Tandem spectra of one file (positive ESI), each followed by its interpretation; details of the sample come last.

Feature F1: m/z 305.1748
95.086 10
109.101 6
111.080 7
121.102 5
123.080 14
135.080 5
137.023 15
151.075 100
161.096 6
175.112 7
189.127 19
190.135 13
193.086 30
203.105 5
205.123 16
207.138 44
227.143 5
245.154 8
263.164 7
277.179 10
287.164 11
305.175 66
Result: Composition C18H25O4+; not identified further. Confidence 0.99. RT 6.6 min.
Peak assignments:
  m/z 305.175 C18H25O4+ (precursor)
  m/z 287.164 C18H23O3+
  m/z 277.179 C17H25O3+
  m/z 263.164 C16H23O3+
  m/z 245.154 C16H21O2+
  m/z 227.143 C16H19O+
  m/z 207.138 C13H19O2+
  m/z 205.123 C13H17O2+
  m/z 193.086 C11H13O3+
  m/z 190.135 C13H18O+•
  m/z 189.127 C13H17O+
  m/z 175.112 C12H15O+
  m/z 161.096 C11H13O+
  m/z 151.075 C9H11O2+
  m/z 137.023 C7H5O3+
  m/z 135.080 C9H11O+
  m/z 111.080 C7H11O+
  m/z 109.101 C8H13+
  m/z 95.086 C7H11+

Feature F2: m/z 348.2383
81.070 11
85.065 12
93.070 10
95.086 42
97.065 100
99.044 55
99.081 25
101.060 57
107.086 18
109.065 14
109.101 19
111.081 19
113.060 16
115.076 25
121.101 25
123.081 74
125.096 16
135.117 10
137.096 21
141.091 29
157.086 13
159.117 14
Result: Composition C17H34NO6+; not identified further. Another ion of the same compound would help confirm this. Confidence 0.97. RT 6.5 min.
Peak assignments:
  m/z 157.086 C8H13O3+
  m/z 141.091 C8H13O2+
  m/z 135.117 C10H15+
  m/z 125.096 C8H13O+
  m/z 115.076 C6H11O2+
  m/z 113.060 C6H9O2+
  m/z 111.081 C7H11O+
  m/z 109.101 C8H13+
  m/z 109.065 C7H9O+
  m/z 107.086 C8H11+
  m/z 101.060 C5H9O2+
  m/z 99.081 C6H11O+
  m/z 99.044 C5H7O2+
  m/z 97.065 C6H9O+
  m/z 95.086 C7H11+
  m/z 93.070 C7H9+
  m/z 85.065 C5H9O+
  m/z 81.070 C6H9+

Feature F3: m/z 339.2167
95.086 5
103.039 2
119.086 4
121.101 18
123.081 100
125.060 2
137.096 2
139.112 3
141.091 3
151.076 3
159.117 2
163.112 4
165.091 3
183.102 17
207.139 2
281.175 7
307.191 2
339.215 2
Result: Composition C19H31O5+; not identified further. Confidence 1.00. RT 6.6 min.
Peak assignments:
  m/z 339.215 C19H31O5+ (precursor)
  m/z 281.175 C16H25O4+
  m/z 183.102 C10H15O3+
  m/z 95.086 C7H11+

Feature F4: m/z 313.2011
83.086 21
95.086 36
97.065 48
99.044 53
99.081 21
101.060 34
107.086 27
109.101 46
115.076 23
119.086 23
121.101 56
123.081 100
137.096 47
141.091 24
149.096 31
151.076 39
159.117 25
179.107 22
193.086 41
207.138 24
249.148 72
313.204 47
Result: Composition C17H29O5+; not identified further. Confidence 0.98. RT 6.5 min.
Peak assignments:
  m/z 313.204 C17H29O5+ (precursor)
  m/z 249.148 C15H21O3+
  m/z 207.138 C13H19O2+
  m/z 179.107 C11H15O2+
  m/z 151.076 C9H11O2+
  m/z 149.096 C10H13O+
  m/z 141.091 C8H13O2+
  m/z 119.086 C9H11+
  m/z 115.076 C6H11O2+
  m/z 109.101 C8H13+
  m/z 107.086 C8H11+
  m/z 101.060 C5H9O2+
  m/z 99.081 C6H11O+
  m/z 99.044 C5H7O2+
  m/z 97.065 C6H9O+
  m/z 95.086 C7H11+
  m/z 83.086 C6H11+

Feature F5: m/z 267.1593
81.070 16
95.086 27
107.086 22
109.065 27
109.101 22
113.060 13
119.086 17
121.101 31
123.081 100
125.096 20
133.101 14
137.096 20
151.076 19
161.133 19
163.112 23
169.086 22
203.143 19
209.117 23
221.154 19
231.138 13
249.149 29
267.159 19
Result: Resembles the [M+H-H2O]+ spectrum of artemisinin (CC1CCC2C(C)C(=O)OC3OC4(C)CCC1C32OO4, m/z 265.1434); the precursor differs by +H2. That gives C15H23O4+. Treat the relationship as a lead only. RT 6.6 min.
Peak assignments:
  m/z 267.159 C15H23O4+ (precursor)
  m/z 249.149 C15H21O3+
  m/z 231.138 C15H19O2+
  m/z 221.154 C14H21O2+
  m/z 209.117 C12H17O3+
  m/z 203.143 C14H19O+
  m/z 163.112 C11H15O+
  m/z 161.133 C12H17+
  m/z 151.076 C9H11O2+
  m/z 125.096 C8H13O+
  m/z 119.086 C9H11+
  m/z 109.101 C8H13+
  m/z 109.065 C7H9O+
  m/z 107.086 C8H11+
  m/z 95.086 C7H11+
  m/z 81.070 C6H9+

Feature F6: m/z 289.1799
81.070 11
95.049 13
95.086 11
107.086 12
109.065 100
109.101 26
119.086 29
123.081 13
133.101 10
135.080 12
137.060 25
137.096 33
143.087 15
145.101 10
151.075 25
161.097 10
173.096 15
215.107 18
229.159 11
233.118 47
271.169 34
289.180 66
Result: Composition C18H25O3+; not identified further. Confidence 1.00. RT 6.6 min.
Peak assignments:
  m/z 289.180 C18H25O3+ (precursor)
  m/z 271.169 C18H23O2+
  m/z 233.118 C14H17O3+
  m/z 229.159 C16H21O+
  m/z 215.107 C14H15O2+
  m/z 173.096 C12H13O+
  m/z 161.097 C11H13O+
  m/z 151.075 C9H11O2+
  m/z 145.101 C11H13+
  m/z 137.060 C8H9O2+
  m/z 135.080 C9H11O+
  m/z 119.086 C9H11+
  m/z 109.101 C8H13+
  m/z 109.065 C7H9O+
  m/z 107.086 C8H11+
  m/z 95.086 C7H11+
  m/z 95.049 C6H7O+
  m/z 81.070 C6H9+

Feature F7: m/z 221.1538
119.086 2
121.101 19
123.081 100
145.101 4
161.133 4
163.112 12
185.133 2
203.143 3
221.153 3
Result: Composition C14H21O2+; not identified further. Confidence 1.00. RT 6.8 min.
Peak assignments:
  m/z 221.153 C14H21O2+ (precursor)
  m/z 163.112 C11H15O+

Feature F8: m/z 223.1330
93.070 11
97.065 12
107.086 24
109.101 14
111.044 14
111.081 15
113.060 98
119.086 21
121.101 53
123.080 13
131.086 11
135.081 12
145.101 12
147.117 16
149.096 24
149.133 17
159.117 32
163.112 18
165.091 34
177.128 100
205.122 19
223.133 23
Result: Composition C13H19O3+; not identified further. Confidence 1.00. RT 6.8 min.
Peak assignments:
  m/z 223.133 C13H19O3+ (precursor)
  m/z 205.122 C13H17O2+
  m/z 177.128 C12H17O+
  m/z 165.091 C10H13O2+
  m/z 163.112 C11H15O+
  m/z 149.133 C11H17+
  m/z 149.096 C10H13O+
  m/z 147.117 C11H15+
  m/z 145.101 C11H13+
  m/z 135.081 C9H11O+
  m/z 131.086 C10H11+
  m/z 119.086 C9H11+
  m/z 113.060 C6H9O2+
  m/z 111.081 C7H11O+
  m/z 111.044 C6H7O2+
  m/z 109.101 C8H13+
  m/z 107.086 C8H11+
  m/z 97.065 C6H9O+
  m/z 93.070 C7H9+

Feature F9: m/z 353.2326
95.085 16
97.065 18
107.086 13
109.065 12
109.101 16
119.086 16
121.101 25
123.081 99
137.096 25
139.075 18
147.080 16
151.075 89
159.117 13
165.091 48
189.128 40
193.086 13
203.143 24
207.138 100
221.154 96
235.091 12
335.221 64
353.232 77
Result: Composition C20H33O5+; not identified further. Confidence 0.99. RT 6.5 min.
Peak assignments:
  m/z 353.232 C20H33O5+ (precursor)
  m/z 335.221 C20H31O4+
  m/z 221.154 C14H21O2+
  m/z 207.138 C13H19O2+
  m/z 203.143 C14H19O+
  m/z 193.086 C11H13O3+
  m/z 189.128 C13H17O+
  m/z 165.091 C10H13O2+
  m/z 151.075 C9H11O2+
  m/z 147.080 C10H11O+
  m/z 139.075 C8H11O2+
  m/z 119.086 C9H11+
  m/z 109.101 C8H13+
  m/z 109.065 C7H9O+
  m/z 107.086 C8H11+
  m/z 97.065 C6H9O+
  m/z 95.085 C7H11+

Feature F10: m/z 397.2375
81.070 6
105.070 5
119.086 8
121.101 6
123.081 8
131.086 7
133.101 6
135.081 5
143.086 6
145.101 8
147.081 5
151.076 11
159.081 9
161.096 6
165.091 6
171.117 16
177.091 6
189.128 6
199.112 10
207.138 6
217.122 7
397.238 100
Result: Composition C25H33O4+; not identified further. Confidence 1.00. RT 6.6 min.
Peak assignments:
  m/z 397.238 C25H33O4+ (precursor)
  m/z 217.122 C14H17O2+
  m/z 207.138 C13H19O2+
  m/z 199.112 C14H15O+
  m/z 189.128 C13H17O+
  m/z 177.091 C11H13O2+
  m/z 171.117 C13H15+
  m/z 165.091 C10H13O2+
  m/z 161.096 C11H13O+
  m/z 159.081 C11H11O+
  m/z 151.076 C9H11O2+
  m/z 147.081 C10H11O+
  m/z 145.101 C11H13+
  m/z 143.086 C11H11+
  m/z 135.081 C9H11O+
  m/z 131.086 C10H11+
  m/z 119.086 C9H11+
  m/z 105.070 C8H9+
  m/z 81.070 C6H9+

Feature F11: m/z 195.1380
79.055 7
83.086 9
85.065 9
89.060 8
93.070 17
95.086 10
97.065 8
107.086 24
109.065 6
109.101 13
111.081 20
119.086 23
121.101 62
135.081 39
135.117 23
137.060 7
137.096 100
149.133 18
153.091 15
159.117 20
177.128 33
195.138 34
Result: Composition C12H19O2+; not identified further. Confidence 1.00. RT 6.7 min.
Peak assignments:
  m/z 195.138 C12H19O2+ (precursor)
  m/z 177.128 C12H17O+
  m/z 153.091 C9H13O2+
  m/z 149.133 C11H17+
  m/z 137.060 C8H9O2+
  m/z 135.117 C10H15+
  m/z 135.081 C9H11O+
  m/z 119.086 C9H11+
  m/z 111.081 C7H11O+
  m/z 109.101 C8H13+
  m/z 109.065 C7H9O+
  m/z 107.086 C8H11+
  m/z 97.065 C6H9O+
  m/z 95.086 C7H11+
  m/z 93.070 C7H9+
  m/z 85.065 C5H9O+
  m/z 83.086 C6H11+
  m/z 79.055 C6H7+

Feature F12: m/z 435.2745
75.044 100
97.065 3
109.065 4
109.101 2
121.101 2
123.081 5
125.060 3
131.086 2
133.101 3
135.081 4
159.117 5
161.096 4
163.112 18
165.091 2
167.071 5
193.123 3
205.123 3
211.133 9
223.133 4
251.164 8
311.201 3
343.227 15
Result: Composition C25H39O6+; not identified further. Confidence 0.94. RT 6.9 min.
Peak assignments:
  m/z 343.227 C22H31O3+
  m/z 251.164 C15H23O3+
  m/z 223.133 C13H19O3+
  m/z 211.133 C12H19O3+
  m/z 167.071 C9H11O3+
  m/z 163.112 C11H15O+
  m/z 161.096 C11H13O+
  m/z 135.081 C9H11O+
  m/z 75.044 C3H7O2+

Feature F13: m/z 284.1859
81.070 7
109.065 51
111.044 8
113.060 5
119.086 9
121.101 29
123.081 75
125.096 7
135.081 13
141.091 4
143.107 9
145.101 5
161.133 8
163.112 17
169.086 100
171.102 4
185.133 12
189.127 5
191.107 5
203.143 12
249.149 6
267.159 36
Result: Likely formula C15H22O4 ([M+NH4]+, ion C15H26NO4+). Confidence 0.99. RT 6.9 min.
Peak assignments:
  m/z 267.159 C15H23O4+
  m/z 249.149 C15H21O3+
  m/z 203.143 C14H19O+
  m/z 191.107 C12H15O2+
  m/z 189.127 C13H17O+
  m/z 185.133 C14H17+
  m/z 171.102 C9H15O3+
  m/z 169.086 C9H13O3+
  m/z 163.112 C11H15O+
  m/z 161.133 C12H17+
  m/z 145.101 C11H13+
  m/z 143.107 C8H15O2+
  m/z 141.091 C8H13O2+
  m/z 135.081 C9H11O+
  m/z 125.096 C8H13O+
  m/z 119.086 C9H11+
  m/z 113.060 C6H9O2+
  m/z 111.044 C6H7O2+
  m/z 109.065 C7H9O+
  m/z 81.070 C6H9+

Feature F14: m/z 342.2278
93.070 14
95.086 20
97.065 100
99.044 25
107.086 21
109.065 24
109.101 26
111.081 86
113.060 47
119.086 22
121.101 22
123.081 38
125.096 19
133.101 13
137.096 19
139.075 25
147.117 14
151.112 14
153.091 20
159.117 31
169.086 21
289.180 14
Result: Composition C18H32NO5+; not identified further. Confidence 1.00. RT 6.7 min.
Peak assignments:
  m/z 289.180 C18H25O3+
  m/z 169.086 C9H13O3+
  m/z 153.091 C9H13O2+
  m/z 151.112 C10H15O+
  m/z 147.117 C11H15+
  m/z 139.075 C8H11O2+
  m/z 125.096 C8H13O+
  m/z 119.086 C9H11+
  m/z 113.060 C6H9O2+
  m/z 111.081 C7H11O+
  m/z 109.101 C8H13+
  m/z 109.065 C7H9O+
  m/z 107.086 C8H11+
  m/z 99.044 C5H7O2+
  m/z 97.065 C6H9O+
  m/z 95.086 C7H11+
  m/z 93.070 C7H9+

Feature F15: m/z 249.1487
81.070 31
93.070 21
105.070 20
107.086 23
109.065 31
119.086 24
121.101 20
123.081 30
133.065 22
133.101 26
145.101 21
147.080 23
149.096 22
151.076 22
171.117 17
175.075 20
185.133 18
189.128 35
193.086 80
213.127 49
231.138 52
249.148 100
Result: Composition C15H21O3+; not identified further. Confidence 1.00. RT 6.9 min.
Peak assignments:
  m/z 249.148 C15H21O3+ (precursor)
  m/z 231.138 C15H19O2+
  m/z 213.127 C15H17O+
  m/z 193.086 C11H13O3+
  m/z 189.128 C13H17O+
  m/z 185.133 C14H17+
  m/z 175.075 C11H11O2+
  m/z 171.117 C13H15+
  m/z 151.076 C9H11O2+
  m/z 149.096 C10H13O+
  m/z 147.080 C10H11O+
  m/z 145.101 C11H13+
  m/z 133.065 C9H9O+
  m/z 119.086 C9H11+
  m/z 109.065 C7H9O+
  m/z 107.086 C8H11+
  m/z 105.070 C8H9+
  m/z 93.070 C7H9+
  m/z 81.070 C6H9+

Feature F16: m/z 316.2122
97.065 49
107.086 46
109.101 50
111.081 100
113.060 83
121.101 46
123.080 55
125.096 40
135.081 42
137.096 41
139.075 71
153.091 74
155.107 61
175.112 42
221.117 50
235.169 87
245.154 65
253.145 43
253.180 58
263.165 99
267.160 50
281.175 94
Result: Composition C16H30NO5+; not identified further. Confidence 1.00. RT 6.7 min.
Peak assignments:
  m/z 281.175 C16H25O4+
  m/z 267.160 C15H23O4+
  m/z 263.165 C16H23O3+
  m/z 253.180 C15H25O3+
  m/z 253.145 C14H21O4+
  m/z 245.154 C16H21O2+
  m/z 235.169 C15H23O2+
  m/z 221.117 C13H17O3+
  m/z 155.107 C9H15O2+
  m/z 153.091 C9H13O2+
  m/z 139.075 C8H11O2+
  m/z 135.081 C9H11O+
  m/z 125.096 C8H13O+
  m/z 113.060 C6H9O2+
  m/z 111.081 C7H11O+
  m/z 109.101 C8H13+
  m/z 107.086 C8H11+
  m/z 97.065 C6H9O+

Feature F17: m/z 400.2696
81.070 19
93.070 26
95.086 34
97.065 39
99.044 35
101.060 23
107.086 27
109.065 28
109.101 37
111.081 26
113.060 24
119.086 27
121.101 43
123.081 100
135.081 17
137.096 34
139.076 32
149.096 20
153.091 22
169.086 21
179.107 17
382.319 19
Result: Likely formula C21H34O6 ([M+NH4]+, ion C21H38NO6+). Confidence 0.98. RT 6.9 min.
Peak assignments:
  m/z 179.107 C11H15O2+
  m/z 169.086 C9H13O3+
  m/z 153.091 C9H13O2+
  m/z 149.096 C10H13O+
  m/z 139.076 C8H11O2+
  m/z 135.081 C9H11O+
  m/z 119.086 C9H11+
  m/z 113.060 C6H9O2+
  m/z 111.081 C7H11O+
  m/z 109.101 C8H13+
  m/z 109.065 C7H9O+
  m/z 107.086 C8H11+
  m/z 101.060 C5H9O2+
  m/z 99.044 C5H7O2+
  m/z 97.065 C6H9O+
  m/z 95.086 C7H11+
  m/z 93.070 C7H9+
  m/z 81.070 C6H9+

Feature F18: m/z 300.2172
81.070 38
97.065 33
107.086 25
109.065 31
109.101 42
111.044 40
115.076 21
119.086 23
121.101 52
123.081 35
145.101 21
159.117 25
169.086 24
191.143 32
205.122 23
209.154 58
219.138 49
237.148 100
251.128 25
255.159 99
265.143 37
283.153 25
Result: Likely formula C16H26O4 ([M+NH4]+, ion C16H30NO4+). Confidence 0.94. RT 6.9 min.
Peak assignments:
  m/z 255.159 C14H23O4+
  m/z 237.148 C14H21O3+
  m/z 219.138 C14H19O2+
  m/z 209.154 C13H21O2+
  m/z 205.122 C13H17O2+
  m/z 191.143 C13H19O+
  m/z 169.086 C9H13O3+
  m/z 145.101 C11H13+
  m/z 119.086 C9H11+
  m/z 115.076 C6H11O2+
  m/z 111.044 C6H7O2+
  m/z 109.101 C8H13+
  m/z 109.065 C7H9O+
  m/z 107.086 C8H11+
  m/z 97.065 C6H9O+
  m/z 81.070 C6H9+

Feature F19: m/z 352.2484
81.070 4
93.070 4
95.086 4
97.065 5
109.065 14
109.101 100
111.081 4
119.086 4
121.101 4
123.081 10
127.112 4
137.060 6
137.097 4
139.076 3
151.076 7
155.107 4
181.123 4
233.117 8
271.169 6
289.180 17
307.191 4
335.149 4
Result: Likely formula C20H30O4 ([M+NH4]+, ion C20H34NO4+). Confidence 0.95. RT 6.6 min.
Peak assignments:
  m/z 307.191 C18H27O4+
  m/z 289.180 C18H25O3+
  m/z 271.169 C18H23O2+
  m/z 181.123 C11H17O2+
  m/z 151.076 C9H11O2+
  m/z 137.060 C8H9O2+
  m/z 111.081 C7H11O+
  m/z 109.101 C8H13+
  m/z 109.065 C7H9O+
  m/z 97.065 C6H9O+

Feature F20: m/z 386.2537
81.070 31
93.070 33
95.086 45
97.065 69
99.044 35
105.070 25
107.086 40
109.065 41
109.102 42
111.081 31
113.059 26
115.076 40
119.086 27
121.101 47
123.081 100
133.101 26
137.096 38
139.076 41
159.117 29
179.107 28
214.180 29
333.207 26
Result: Composition C20H36NO6+; not identified further. Confidence 0.93. RT 6.8 min.
Peak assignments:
  m/z 333.207 C20H29O4+
  m/z 214.180 C12H24NO2+
  m/z 179.107 C11H15O2+
  m/z 139.076 C8H11O2+
  m/z 119.086 C9H11+
  m/z 115.076 C6H11O2+
  m/z 113.059 C6H9O2+
  m/z 111.081 C7H11O+
  m/z 109.102 C8H13+
  m/z 109.065 C7H9O+
  m/z 107.086 C8H11+
  m/z 105.070 C8H9+
  m/z 99.044 C5H7O2+
  m/z 97.065 C6H9O+
  m/z 95.086 C7H11+
  m/z 93.070 C7H9+
  m/z 81.070 C6H9+

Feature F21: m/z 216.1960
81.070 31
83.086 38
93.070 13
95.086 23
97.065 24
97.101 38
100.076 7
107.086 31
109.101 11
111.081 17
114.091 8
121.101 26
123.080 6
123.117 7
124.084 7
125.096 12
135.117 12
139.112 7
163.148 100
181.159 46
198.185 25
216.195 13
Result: Composition C12H26NO2+; not identified further. Confidence 1.00. RT 6.6 min.
Peak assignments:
  m/z 216.195 C12H26NO2+ (precursor)
  m/z 198.185 C12H24NO+
  m/z 181.159 C12H21O+
  m/z 163.148 C12H19+
  m/z 139.112 C9H15O+
  m/z 135.117 C10H15+
  m/z 123.117 C9H15+
  m/z 114.091 C6H12NO+
  m/z 111.081 C7H11O+
  m/z 109.101 C8H13+
  m/z 107.086 C8H11+
  m/z 100.076 C5H10NO+
  m/z 97.101 C7H13+
  m/z 97.065 C6H9O+
  m/z 95.086 C7H11+
  m/z 93.070 C7H9+
  m/z 83.086 C6H11+
  m/z 81.070 C6H9+

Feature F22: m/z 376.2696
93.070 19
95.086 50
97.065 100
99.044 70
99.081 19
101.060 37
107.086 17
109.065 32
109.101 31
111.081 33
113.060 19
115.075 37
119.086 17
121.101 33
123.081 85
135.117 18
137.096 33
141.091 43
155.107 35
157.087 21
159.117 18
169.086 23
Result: Likely formula C19H34O6 ([M+NH4]+, ion C19H38NO6+). Confidence 0.96. RT 6.6 min.
Peak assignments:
  m/z 169.086 C9H13O3+
  m/z 157.087 C8H13O3+
  m/z 155.107 C9H15O2+
  m/z 141.091 C8H13O2+
  m/z 135.117 C10H15+
  m/z 119.086 C9H11+
  m/z 115.075 C6H11O2+
  m/z 113.060 C6H9O2+
  m/z 111.081 C7H11O+
  m/z 109.101 C8H13+
  m/z 109.065 C7H9O+
  m/z 107.086 C8H11+
  m/z 101.060 C5H9O2+
  m/z 99.081 C6H11O+
  m/z 99.044 C5H7O2+
  m/z 97.065 C6H9O+
  m/z 95.086 C7H11+
  m/z 93.070 C7H9+

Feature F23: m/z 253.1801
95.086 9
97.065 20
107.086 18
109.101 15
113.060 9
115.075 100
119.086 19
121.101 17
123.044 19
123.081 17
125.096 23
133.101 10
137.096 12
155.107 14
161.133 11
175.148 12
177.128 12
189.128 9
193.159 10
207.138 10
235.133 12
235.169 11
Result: Composition C15H25O3+; not identified further. Confidence 1.00. RT 6.7 min.
Peak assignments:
  m/z 235.169 C15H23O2+
  m/z 207.138 C13H19O2+
  m/z 193.159 C13H21O+
  m/z 189.128 C13H17O+
  m/z 177.128 C12H17O+
  m/z 175.148 C13H19+
  m/z 161.133 C12H17+
  m/z 155.107 C9H15O2+
  m/z 125.096 C8H13O+
  m/z 123.044 C7H7O2+
  m/z 119.086 C9H11+
  m/z 115.075 C6H11O2+
  m/z 113.060 C6H9O2+
  m/z 109.101 C8H13+
  m/z 107.086 C8H11+
  m/z 97.065 C6H9O+
  m/z 95.086 C7H11+

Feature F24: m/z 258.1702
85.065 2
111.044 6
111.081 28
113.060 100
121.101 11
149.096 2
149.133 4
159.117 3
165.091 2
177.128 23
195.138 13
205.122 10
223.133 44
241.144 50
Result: Composition C13H24NO4+; not identified further. Confidence 1.00. RT 6.8 min.
Peak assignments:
  m/z 241.144 C13H21O4+
  m/z 223.133 C13H19O3+
  m/z 205.122 C13H17O2+
  m/z 195.138 C12H19O2+
  m/z 177.128 C12H17O+
  m/z 113.060 C6H9O2+
  m/z 111.081 C7H11O+
  m/z 111.044 C6H7O2+

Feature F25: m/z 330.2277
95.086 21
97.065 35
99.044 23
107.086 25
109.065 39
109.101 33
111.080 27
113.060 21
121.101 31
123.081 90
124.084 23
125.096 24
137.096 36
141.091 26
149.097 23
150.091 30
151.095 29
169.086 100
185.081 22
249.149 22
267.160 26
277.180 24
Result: Composition C17H32NO5+; not identified further. Confidence 0.99. RT 6.6 min.
Peak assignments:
  m/z 277.180 C17H25O3+
  m/z 267.160 C15H23O4+
  m/z 249.149 C15H21O3+
  m/z 185.081 C9H13O4+
  m/z 169.086 C9H13O3+
  m/z 150.091 C9H12NO+
  m/z 149.097 C10H13O+
  m/z 141.091 C8H13O2+
  m/z 125.096 C8H13O+
  m/z 113.060 C6H9O2+
  m/z 111.080 C7H11O+
  m/z 109.101 C8H13+
  m/z 109.065 C7H9O+
  m/z 107.086 C8H11+
  m/z 99.044 C5H7O2+
  m/z 97.065 C6H9O+
  m/z 95.086 C7H11+

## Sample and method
Species: Pseudo-nitzschia cuspidata
Mass spectrometer: Q Exactive
Method: Q Exactive
Treatment: jasmonic acid
Data set: 220420 PcuspJA EnvMetabOrbi
